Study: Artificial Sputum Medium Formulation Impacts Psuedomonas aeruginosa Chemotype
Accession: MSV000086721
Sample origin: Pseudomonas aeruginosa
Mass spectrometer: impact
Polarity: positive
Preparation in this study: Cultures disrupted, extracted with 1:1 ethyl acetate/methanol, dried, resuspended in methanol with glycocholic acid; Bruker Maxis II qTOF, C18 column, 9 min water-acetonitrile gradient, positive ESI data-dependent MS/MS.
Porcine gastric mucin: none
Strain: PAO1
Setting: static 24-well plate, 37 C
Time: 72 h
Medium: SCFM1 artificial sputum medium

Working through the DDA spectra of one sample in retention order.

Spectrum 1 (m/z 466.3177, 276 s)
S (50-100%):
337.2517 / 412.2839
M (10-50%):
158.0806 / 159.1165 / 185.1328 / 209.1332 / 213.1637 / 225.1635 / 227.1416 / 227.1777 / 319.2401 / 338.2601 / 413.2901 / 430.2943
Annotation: [M+H]+ of C26H43NO6. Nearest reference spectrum glycocholic acid, CC(CCC(=O)NCC(=O)O)C1CCC2C3C(O)CC4CC(O)CCC4(C)C3CC(O)C12C; the fit is partial, so an isomer is as likely. Could also be glycohyocholic acid (CC(CCC(=O)NCC(=O)O)C1CCC2C3C(O)C(O)C4CC(O)CCC4(C)C3CCC12C). Class: Steroids and steroid derivatives.
Peak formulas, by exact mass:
  m/z 430.2943 C26H40NO4+ loss of 2 H2O
  m/z 412.2839 C26H38NO3+ loss of 3 H2O
  m/z 337.2517 C24H33O+
  m/z 319.2401 C24H31+
  m/z 227.1777 C17H23+
  m/z 227.1416 C16H19O+
  m/z 225.1635 C17H21+
  m/z 213.1637 C16H21+
  m/z 185.1328 C14H17+
  m/z 159.1165 C12H15+
  m/z 158.0806 C7H12NO3+

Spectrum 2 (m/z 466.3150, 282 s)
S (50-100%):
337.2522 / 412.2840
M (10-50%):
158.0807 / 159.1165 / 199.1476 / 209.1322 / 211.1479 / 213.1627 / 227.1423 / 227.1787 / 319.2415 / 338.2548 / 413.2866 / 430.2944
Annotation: C26H43NO6, [M+H]+: glycocholic acid or an isomer (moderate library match). CC(CCC(=O)NCC(=O)O)C1CCC2C3C(O)CC4CC(O)CCC4(C)C3CC(O)C12C. Belongs to Lipids and lipid-like molecules > Steroids and steroid derivatives.
Peak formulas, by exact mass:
  m/z 430.2944 C26H40NO4+ loss of 2 H2O
  m/z 412.2840 C26H38NO3+ loss of 3 H2O
  m/z 337.2522 C24H33O+
  m/z 319.2415 C24H31+
  m/z 227.1787 C17H23+
  m/z 227.1423 C16H19O+
  m/z 213.1627 C16H21+
  m/z 211.1479 C16H19+
  m/z 209.1322 C16H17+
  m/z 199.1476 C15H19+
  m/z 159.1165 C12H15+
  m/z 158.0807 C7H12NO3+

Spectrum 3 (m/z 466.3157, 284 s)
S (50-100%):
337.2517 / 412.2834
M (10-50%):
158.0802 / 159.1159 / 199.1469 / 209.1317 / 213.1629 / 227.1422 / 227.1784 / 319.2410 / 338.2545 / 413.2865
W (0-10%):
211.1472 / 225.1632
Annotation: C26H43NO6, [M+H]+: glycocholic acid or an isomer (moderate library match). C12C(O)CC3CC(O)CCC3(C)C1CC(O)C1(C)C(C(C)CCC(=O)NCC(=O)O)CCC21 The isomer glycohyocholic acid (CC(CCC(=O)NCC(=O)O)C1CCC2C3C(O)C(O)C4CC(O)CCC4(C)C3CCC12C) fits about as well. Belongs to Lipids and lipid-like molecules > Steroids and steroid derivatives.
Peak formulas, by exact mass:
  m/z 412.2834 C26H38NO3+ loss of 3 H2O
  m/z 337.2517 C24H33O+
  m/z 319.2410 C24H31+
  m/z 227.1422 C16H19O+
  m/z 225.1632 C17H21+
  m/z 213.1629 C16H21+
  m/z 211.1472 C16H19+
  m/z 209.1317 C16H17+
  m/z 199.1469 C15H19+
  m/z 159.1159 C12H15+
  m/z 158.0802 C7H12NO3+

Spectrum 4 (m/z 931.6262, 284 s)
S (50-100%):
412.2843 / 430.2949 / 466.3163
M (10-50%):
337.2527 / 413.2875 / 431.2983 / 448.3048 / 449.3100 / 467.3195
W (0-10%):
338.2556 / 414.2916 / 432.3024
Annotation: Composition C52H87N2O12+; not identified further. Class: Steroids and steroid derivatives. Confidence 1.00.
Peak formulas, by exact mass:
  m/z 448.3048 C26H42NO5+
  m/z 430.2949 C26H40NO4+
  m/z 412.2843 C26H38NO3+
  m/z 337.2527 C24H33O+

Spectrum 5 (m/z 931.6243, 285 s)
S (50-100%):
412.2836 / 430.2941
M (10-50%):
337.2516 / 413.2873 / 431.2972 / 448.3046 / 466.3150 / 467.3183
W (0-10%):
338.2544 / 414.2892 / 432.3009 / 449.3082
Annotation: Composition C52H87N2O12+; not identified further. Class: Steroids and steroid derivatives. Confidence 1.00.
Chance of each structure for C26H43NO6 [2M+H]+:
  30% glycocholic acid, CC(CCC(=O)NCC(=O)O)C1CCC2C3C(O)CC4CC(O)CCC4(C)C3CC(O)C12C
  70% not listed
Peak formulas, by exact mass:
  m/z 466.3150 C26H44NO6+
  m/z 448.3046 C26H42NO5+
  m/z 430.2941 C26H40NO4+
  m/z 412.2836 C26H38NO3+
  m/z 337.2516 C24H33O+

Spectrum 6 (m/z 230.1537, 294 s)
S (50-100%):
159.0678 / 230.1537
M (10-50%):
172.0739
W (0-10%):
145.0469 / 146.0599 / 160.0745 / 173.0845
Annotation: Ion C15H20NO+, likely [M+H]+ of C15H19NO; structure open. Class: Quinolines and derivatives. Confidence 0.97.
Chance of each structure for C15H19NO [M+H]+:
  19% 2-hexyl-1H-quinolin-4-one, CCCCCCc1cc(=O)c2ccccc2[nH]1 (in silico)
  7% 2-(2,3-dimethylbutyl)quinoline-4-one, CC(C)C(C)Cc1cc(=O)c2ccccc2[nH]1
  74% not listed
Peak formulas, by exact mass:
  m/z 230.1537 C15H20NO+ (precursor)
  m/z 172.0739 C11H10NO+ loss of C4H10
  m/z 160.0745 C10H10NO+ loss of C5H10

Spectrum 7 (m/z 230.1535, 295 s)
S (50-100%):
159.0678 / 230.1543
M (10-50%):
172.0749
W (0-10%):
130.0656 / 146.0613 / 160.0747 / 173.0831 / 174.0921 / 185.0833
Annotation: Ion C15H20NO+, likely [M+H]+ of C15H19NO; structure open. Class: Quinolines and derivatives. Confidence 0.97.
Chance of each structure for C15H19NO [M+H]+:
  19% 2-hexyl-1H-quinolin-4-one, CCCCCCc1cc(=O)c2ccccc2[nH]1 (in silico)
  7% 2-(2,3-dimethylbutyl)quinoline-4-one, CC(C)C(C)Cc1cc(=O)c2ccccc2[nH]1
  74% not listed
Peak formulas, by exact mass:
  m/z 230.1543 C15H20NO+ (precursor)
  m/z 172.0749 C11H10NO+ loss of C4H10
  m/z 160.0747 C10H10NO+ loss of C5H10
  m/z 130.0656 C9H8N+

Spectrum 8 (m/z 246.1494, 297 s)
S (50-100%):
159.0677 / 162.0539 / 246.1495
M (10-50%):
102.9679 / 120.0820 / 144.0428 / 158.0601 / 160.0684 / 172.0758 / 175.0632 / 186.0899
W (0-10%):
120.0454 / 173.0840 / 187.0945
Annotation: Ion C15H20NO2+, likely [M+H]+ of C15H19NO2; structure open. Class: Quinolines and derivatives. Confidence 0.96.
Chance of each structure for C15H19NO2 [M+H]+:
  47% 2-hexyl-1-hydroxyquinolin-4-one, CCCCCCc1cc(=O)c2ccccc2n1O
  53% not listed
Peak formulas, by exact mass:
  m/z 246.1495 C15H20NO2+ (precursor)
  m/z 186.0899 C12H12NO+ loss of C3H8O
  m/z 172.0758 C11H10NO+ loss of C4H10O
  m/z 162.0539 C9H8NO2+ loss of C6H12
  m/z 158.0601 C10H8NO+ loss of C5H12O
  m/z 144.0428 C9H6NO+

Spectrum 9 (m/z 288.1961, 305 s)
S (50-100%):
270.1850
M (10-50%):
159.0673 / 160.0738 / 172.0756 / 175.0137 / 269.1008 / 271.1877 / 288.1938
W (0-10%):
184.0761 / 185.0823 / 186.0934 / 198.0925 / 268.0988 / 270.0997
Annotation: Composition C18H26NO2+; not identified further. Class: Quinolines and derivatives. Confidence 1.00.
Peak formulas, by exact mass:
  m/z 288.1938 C18H26NO2+ (precursor)
  m/z 270.1850 C18H24NO+ loss of H2O
  m/z 172.0756 C11H10NO+
  m/z 160.0738 C10H10NO+

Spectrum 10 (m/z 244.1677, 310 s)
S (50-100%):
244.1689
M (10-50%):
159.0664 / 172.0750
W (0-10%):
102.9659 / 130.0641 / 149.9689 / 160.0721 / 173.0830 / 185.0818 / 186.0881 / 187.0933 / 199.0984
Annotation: HHQ, CCCCCCCc1cc(=O)c2ccccc2[nH]1; C16H21NO, [M+H]+. No standard was run. Class: Quinolines and derivatives. Confidence 0.97.
Chance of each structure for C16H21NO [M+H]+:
  97% HHQ, CCCCCCCc1cc(=O)c2ccccc2[nH]1
  3% not listed
Peak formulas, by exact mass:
  m/z 244.1689 C16H22NO+ (precursor)
  m/z 172.0750 C11H10NO+ loss of C5H12
  m/z 130.0641 C9H8N+

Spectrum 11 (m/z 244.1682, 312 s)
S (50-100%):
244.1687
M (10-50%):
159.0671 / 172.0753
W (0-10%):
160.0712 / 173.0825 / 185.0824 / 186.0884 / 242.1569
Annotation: HHQ, CCCCCCCc1cc(=O)c2ccccc2[nH]1; C16H21NO, [M+H]+. No standard was run. Class: Quinolines and derivatives. Confidence 0.98.
Chance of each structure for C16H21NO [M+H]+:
  98% HHQ, CCCCCCCc1cc(=O)c2ccccc2[nH]1
  2% not listed
Peak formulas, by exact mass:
  m/z 244.1687 C16H22NO+ (precursor)
  m/z 172.0753 C11H10NO+ loss of C5H12

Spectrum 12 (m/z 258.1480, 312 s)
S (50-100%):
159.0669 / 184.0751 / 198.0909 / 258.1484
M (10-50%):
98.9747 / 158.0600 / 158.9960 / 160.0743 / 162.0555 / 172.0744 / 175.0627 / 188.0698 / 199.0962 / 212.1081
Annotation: C16H20NO2+ fits the precursor and fragments; [M+H]+ of C16H19NO2. Structure not assigned.
Peak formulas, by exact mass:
  m/z 258.1484 C16H20NO2+ (precursor)
  m/z 198.0909 C13H12NO+ loss of C3H8O
  m/z 188.0698 C11H10NO2+ loss of C5H10
  m/z 184.0751 C12H10NO+ loss of C4H10O
  m/z 172.0744 C11H10NO+ loss of C5H10O
  m/z 162.0555 C9H8NO2+ loss of C7H12
  m/z 160.0743 C10H10NO+ loss of C6H10O
  m/z 158.0600 C10H8NO+

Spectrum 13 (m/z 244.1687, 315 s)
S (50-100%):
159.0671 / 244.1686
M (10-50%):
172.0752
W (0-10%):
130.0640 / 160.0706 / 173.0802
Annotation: HHQ, CCCCCCCc1cc(=O)c2ccccc2[nH]1; C16H21NO, [M+H]+. No standard was run. Class: Quinolines and derivatives. Confidence 1.00.
Chance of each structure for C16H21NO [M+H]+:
  100% HHQ, CCCCCCCc1cc(=O)c2ccccc2[nH]1
  0% not listed
Peak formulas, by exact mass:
  m/z 244.1686 C16H22NO+ (precursor)
  m/z 172.0752 C11H10NO+ loss of C5H12

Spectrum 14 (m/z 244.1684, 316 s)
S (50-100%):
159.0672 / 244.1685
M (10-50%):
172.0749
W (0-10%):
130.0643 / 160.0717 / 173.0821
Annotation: HHQ, CCCCCCCc1cc(=O)c2ccccc2[nH]1; C16H21NO, [M+H]+. No standard was run. Class: Quinolines and derivatives. Confidence 1.00.
Chance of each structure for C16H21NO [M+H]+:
  100% HHQ, CCCCCCCc1cc(=O)c2ccccc2[nH]1
  0% not listed
Peak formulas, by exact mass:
  m/z 244.1685 C16H22NO+ (precursor)
  m/z 172.0749 C11H10NO+ loss of C5H12
  m/z 130.0643 C9H8N+

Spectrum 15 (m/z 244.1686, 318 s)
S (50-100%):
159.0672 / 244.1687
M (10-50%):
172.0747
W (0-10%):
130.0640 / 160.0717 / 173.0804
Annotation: HHQ, CCCCCCCc1cc(=O)c2ccccc2[nH]1; C16H21NO, [M+H]+. No standard was run. Class: Quinolines and derivatives. Confidence 1.00.
Chance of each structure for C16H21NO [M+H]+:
  100% HHQ, CCCCCCCc1cc(=O)c2ccccc2[nH]1
  0% not listed
Peak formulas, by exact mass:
  m/z 244.1687 C16H22NO+ (precursor)
  m/z 172.0747 C11H10NO+ loss of C5H12

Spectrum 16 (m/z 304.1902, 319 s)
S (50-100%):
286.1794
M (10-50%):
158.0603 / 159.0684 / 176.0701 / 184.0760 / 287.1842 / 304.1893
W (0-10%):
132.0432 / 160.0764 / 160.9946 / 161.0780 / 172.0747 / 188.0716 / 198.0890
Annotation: Composition C18H26NO3+; not identified further. Confidence 0.91.
Peak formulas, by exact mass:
  m/z 304.1893 C18H26NO3+ (precursor)
  m/z 286.1794 C18H24NO2+ loss of H2O
  m/z 176.0701 C10H10NO2+
  m/z 172.0747 C11H10NO+
  m/z 158.0603 C10H8NO+
  m/z 132.0432 C8H6NO+

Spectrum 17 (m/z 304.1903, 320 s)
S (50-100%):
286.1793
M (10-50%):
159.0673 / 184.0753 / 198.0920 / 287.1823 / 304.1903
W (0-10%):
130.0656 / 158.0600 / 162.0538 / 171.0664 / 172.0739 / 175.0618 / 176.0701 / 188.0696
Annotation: Composition C18H26NO3+; not identified further. Class: Quinolines and derivatives. Confidence 0.97.
Peak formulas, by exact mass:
  m/z 304.1903 C18H26NO3+ (precursor)
  m/z 286.1793 C18H24NO2+ loss of H2O
  m/z 188.0696 C11H10NO2+
  m/z 176.0701 C10H10NO2+
  m/z 172.0739 C11H10NO+
  m/z 162.0538 C9H8NO2+
  m/z 158.0600 C10H8NO+
  m/z 130.0656 C9H8N+

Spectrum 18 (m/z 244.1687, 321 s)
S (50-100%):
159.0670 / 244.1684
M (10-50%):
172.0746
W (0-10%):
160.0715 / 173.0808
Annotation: HHQ, CCCCCCCc1cc(=O)c2ccccc2[nH]1; C16H21NO, [M+H]+. No standard was run. Class: Quinolines and derivatives. Confidence 1.00.
Chance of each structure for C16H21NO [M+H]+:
  100% HHQ, CCCCCCCc1cc(=O)c2ccccc2[nH]1
  0% not listed
Peak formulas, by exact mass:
  m/z 244.1684 C16H22NO+ (precursor)
  m/z 172.0746 C11H10NO+ loss of C5H12

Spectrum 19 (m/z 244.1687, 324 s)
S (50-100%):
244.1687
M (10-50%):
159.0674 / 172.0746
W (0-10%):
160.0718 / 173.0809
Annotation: HHQ, CCCCCCCc1cc(=O)c2ccccc2[nH]1; C16H21NO, [M+H]+. No standard was run. Class: Quinolines and derivatives. Confidence 1.00.
Chance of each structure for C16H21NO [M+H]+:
  100% HHQ, CCCCCCCc1cc(=O)c2ccccc2[nH]1
  0% not listed
Peak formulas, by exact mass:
  m/z 244.1687 C16H22NO+ (precursor)
  m/z 172.0746 C11H10NO+ loss of C5H12

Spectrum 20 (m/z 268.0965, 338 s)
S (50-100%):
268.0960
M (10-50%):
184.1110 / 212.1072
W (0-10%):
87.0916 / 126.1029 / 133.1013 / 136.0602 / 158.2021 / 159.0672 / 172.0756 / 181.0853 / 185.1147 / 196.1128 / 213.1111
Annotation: Composition C16H14NO3+; not identified further. Class: Coumarins and derivatives. Confidence 0.99.
Chance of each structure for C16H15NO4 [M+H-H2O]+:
  30% Coumarin 343, O=C(O)c1cc2cc3c4c(c2oc1=O)CCCN4CCC3
  70% not listed
Peak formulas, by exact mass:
  m/z 268.0960 C16H14NO3+ (precursor)
  m/z 212.1072 C14H14NO+ loss of C2O2
  m/z 184.1110 C13H14N+ loss of C3O3
  m/z 172.0756 C11H10NO+ loss of C5H4O2

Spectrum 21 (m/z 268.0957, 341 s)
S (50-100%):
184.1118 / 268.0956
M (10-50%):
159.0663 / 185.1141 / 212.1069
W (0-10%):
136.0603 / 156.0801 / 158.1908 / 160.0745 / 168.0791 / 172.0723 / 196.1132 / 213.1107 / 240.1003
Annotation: Composition C16H14NO3+; not identified further. Confidence 1.00.
Peak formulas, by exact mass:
  m/z 268.0956 C16H14NO3+ (precursor)
  m/z 240.1003 C15H14NO2+ loss of CO
  m/z 212.1069 C14H14NO+ loss of C2O2
  m/z 184.1118 C13H14N+ loss of C3O3
  m/z 168.0791 C12H10N+
  m/z 160.0745 C10H10NO+
  m/z 156.0801 C11H10N+

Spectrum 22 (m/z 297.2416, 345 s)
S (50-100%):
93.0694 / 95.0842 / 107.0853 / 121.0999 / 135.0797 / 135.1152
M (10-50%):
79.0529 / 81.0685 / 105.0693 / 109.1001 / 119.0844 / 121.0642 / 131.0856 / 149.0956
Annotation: Level 3: related to FA 18:3, with +H2O (+18.0106 Da). That gives C18H33O3+. The formula is firmer than the structure.
Peak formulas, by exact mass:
  m/z 149.0956 C10H13O+
  m/z 135.1152 C10H15+
  m/z 135.0797 C9H11O+
  m/z 131.0856 C10H11+
  m/z 121.0999 C9H13+
  m/z 119.0844 C9H11+
  m/z 109.1001 C8H13+
  m/z 107.0853 C8H11+
  m/z 105.0693 C8H9+
  m/z 95.0842 C7H11+
  m/z 93.0694 C7H9+
  m/z 81.0685 C6H9+
  m/z 79.0529 C6H7+

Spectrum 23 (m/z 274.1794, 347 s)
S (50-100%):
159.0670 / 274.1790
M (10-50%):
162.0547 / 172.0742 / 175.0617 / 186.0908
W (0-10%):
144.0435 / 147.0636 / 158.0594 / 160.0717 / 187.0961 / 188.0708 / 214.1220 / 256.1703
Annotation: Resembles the [M+H]+ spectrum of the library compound (CCCCCC=CCc1c(C)c(O)c2ccccc2[n+]1[O-], m/z 286.1802); the precursor differs by -C. Formula C17H23NO2, [M+H]+. Treat the relationship as a lead only.
Peak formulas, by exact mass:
  m/z 274.1790 C17H24NO2+ (precursor)
  m/z 256.1703 C17H22NO+ loss of H2O
  m/z 214.1220 C14H16NO+ loss of C3H8O
  m/z 188.0708 C11H10NO2+ loss of C6H14
  m/z 186.0908 C12H12NO+ loss of C5H12O
  m/z 172.0742 C11H10NO+
  m/z 162.0547 C9H8NO2+
  m/z 158.0594 C10H8NO+
  m/z 144.0435 C9H6NO+

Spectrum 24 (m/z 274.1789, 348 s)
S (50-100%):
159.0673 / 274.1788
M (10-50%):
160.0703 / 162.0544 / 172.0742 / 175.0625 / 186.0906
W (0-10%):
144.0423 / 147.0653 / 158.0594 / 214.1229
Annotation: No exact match. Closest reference: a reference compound, CCCCCC=CCc1c(C)c(O)c2ccccc2[n+]1[O-] ([M+H]+ 286.1802), shifted by -12.0000 (-C). Ion C17H24NO2+, neutral C17H23NO2. The scaffold is a hypothesis.
Peak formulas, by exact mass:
  m/z 274.1788 C17H24NO2+ (precursor)
  m/z 214.1229 C14H16NO+ loss of C3H8O
  m/z 186.0906 C12H12NO+ loss of C5H12O
  m/z 172.0742 C11H10NO+
  m/z 162.0544 C9H8NO2+
  m/z 158.0594 C10H8NO+

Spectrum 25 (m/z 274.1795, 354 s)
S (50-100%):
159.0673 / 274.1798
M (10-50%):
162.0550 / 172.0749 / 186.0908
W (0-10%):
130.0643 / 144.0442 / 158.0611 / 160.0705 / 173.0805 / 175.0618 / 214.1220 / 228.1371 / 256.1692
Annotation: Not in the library, but it fragments like 2-Nonylquinolin-4(1h)-One (CCCCCCCCCc1cc(=O)c2ccccc2[nH]1) offset by +1.9793 = +O -CH2. That gives C17H23NO2 ([M+H]+). The link is tentative.
Peak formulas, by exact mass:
  m/z 274.1798 C17H24NO2+ (precursor)
  m/z 214.1220 C14H16NO+ loss of C3H8O
  m/z 186.0908 C12H12NO+ loss of C5H12O
  m/z 172.0749 C11H10NO+
  m/z 162.0550 C9H8NO2+
  m/z 130.0643 C9H8N+

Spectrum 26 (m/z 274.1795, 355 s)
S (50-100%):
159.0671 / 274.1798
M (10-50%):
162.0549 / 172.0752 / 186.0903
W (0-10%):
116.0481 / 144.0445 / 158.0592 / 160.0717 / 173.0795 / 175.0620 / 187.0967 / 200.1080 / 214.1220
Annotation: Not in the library, but it fragments like 2-Nonylquinolin-4(1h)-One (CCCCCCCCCc1cc(=O)c2ccccc2[nH]1) offset by +1.9793 = +O -CH2. That gives C17H23NO2 ([M+H]+). Treat the relationship as a lead only.
Peak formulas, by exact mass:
  m/z 274.1798 C17H24NO2+ (precursor)
  m/z 214.1220 C14H16NO+ loss of C3H8O
  m/z 186.0903 C12H12NO+ loss of C5H12O
  m/z 172.0752 C11H10NO+
  m/z 162.0549 C9H8NO2+
  m/z 158.0592 C10H8NO+

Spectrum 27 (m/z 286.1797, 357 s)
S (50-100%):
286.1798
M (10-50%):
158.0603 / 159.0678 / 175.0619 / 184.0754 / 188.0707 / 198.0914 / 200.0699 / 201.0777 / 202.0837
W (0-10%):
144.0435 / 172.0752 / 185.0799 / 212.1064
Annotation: Formula only (level 4): C18H23NO2, [M+H]+.
Peak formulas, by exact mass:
  m/z 286.1798 C18H24NO2+ (precursor)
  m/z 212.1064 C14H14NO+ loss of C4H10O
  m/z 202.0837 C12H12NO2+ loss of C6H12
  m/z 200.0699 C12H10NO2+ loss of C6H14
  m/z 198.0914 C13H12NO+ loss of C5H12O
  m/z 188.0707 C11H10NO2+ loss of C7H14
  m/z 184.0754 C12H10NO+
  m/z 172.0752 C11H10NO+
  m/z 158.0603 C10H8NO+
  m/z 144.0435 C9H6NO+

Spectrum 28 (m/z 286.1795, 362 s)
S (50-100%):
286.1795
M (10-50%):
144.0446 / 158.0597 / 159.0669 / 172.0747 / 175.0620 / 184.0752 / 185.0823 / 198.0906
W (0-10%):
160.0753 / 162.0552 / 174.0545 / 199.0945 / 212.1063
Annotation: Level 2: C18H23NO2 | [M+H]+ | CCCCCC=CCc1c(C)c(O)c2ccccc2[n+]1[O-] No standard was run, so an isomer is possible.
Peak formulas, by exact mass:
  m/z 286.1795 C18H24NO2+ (precursor)
  m/z 212.1063 C14H14NO+ loss of C4H10O
  m/z 198.0906 C13H12NO+ loss of C5H12O
  m/z 184.0752 C12H10NO+
  m/z 174.0545 C10H8NO2+
  m/z 172.0747 C11H10NO+
  m/z 162.0552 C9H8NO2+
  m/z 160.0753 C10H10NO+
  m/z 158.0597 C10H8NO+
  m/z 144.0446 C9H6NO+

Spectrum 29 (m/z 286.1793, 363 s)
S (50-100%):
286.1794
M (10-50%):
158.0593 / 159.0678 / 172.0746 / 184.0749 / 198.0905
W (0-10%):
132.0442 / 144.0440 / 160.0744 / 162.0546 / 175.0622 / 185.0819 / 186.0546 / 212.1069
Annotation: C18H23NO2, [M+H]+, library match (level 2). SMILES CCCCCC=CCc1c(C)c(O)c2ccccc2[n+]1[O-].
Peak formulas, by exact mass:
  m/z 286.1794 C18H24NO2+ (precursor)
  m/z 212.1069 C14H14NO+ loss of C4H10O
  m/z 198.0905 C13H12NO+ loss of C5H12O
  m/z 186.0546 C11H8NO2+
  m/z 184.0749 C12H10NO+
  m/z 172.0746 C11H10NO+
  m/z 162.0546 C9H8NO2+
  m/z 160.0744 C10H10NO+
  m/z 158.0593 C10H8NO+
  m/z 144.0440 C9H6NO+
  m/z 132.0442 C8H6NO+

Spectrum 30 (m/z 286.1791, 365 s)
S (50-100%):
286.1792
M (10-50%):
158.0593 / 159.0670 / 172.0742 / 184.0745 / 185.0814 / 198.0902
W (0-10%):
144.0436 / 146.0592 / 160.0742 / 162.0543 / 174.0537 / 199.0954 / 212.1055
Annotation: [M+H]+ of C18H23NO2; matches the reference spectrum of CCCCCC=CCc1c(C)c(O)c2ccccc2[n+]1[O-].
Peak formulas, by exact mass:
  m/z 286.1792 C18H24NO2+ (precursor)
  m/z 212.1055 C14H14NO+ loss of C4H10O
  m/z 198.0902 C13H12NO+ loss of C5H12O
  m/z 184.0745 C12H10NO+
  m/z 174.0537 C10H8NO2+
  m/z 172.0742 C11H10NO+
  m/z 162.0543 C9H8NO2+
  m/z 160.0742 C10H10NO+
  m/z 158.0593 C10H8NO+
  m/z 146.0592 C9H8NO+
  m/z 144.0436 C9H6NO+
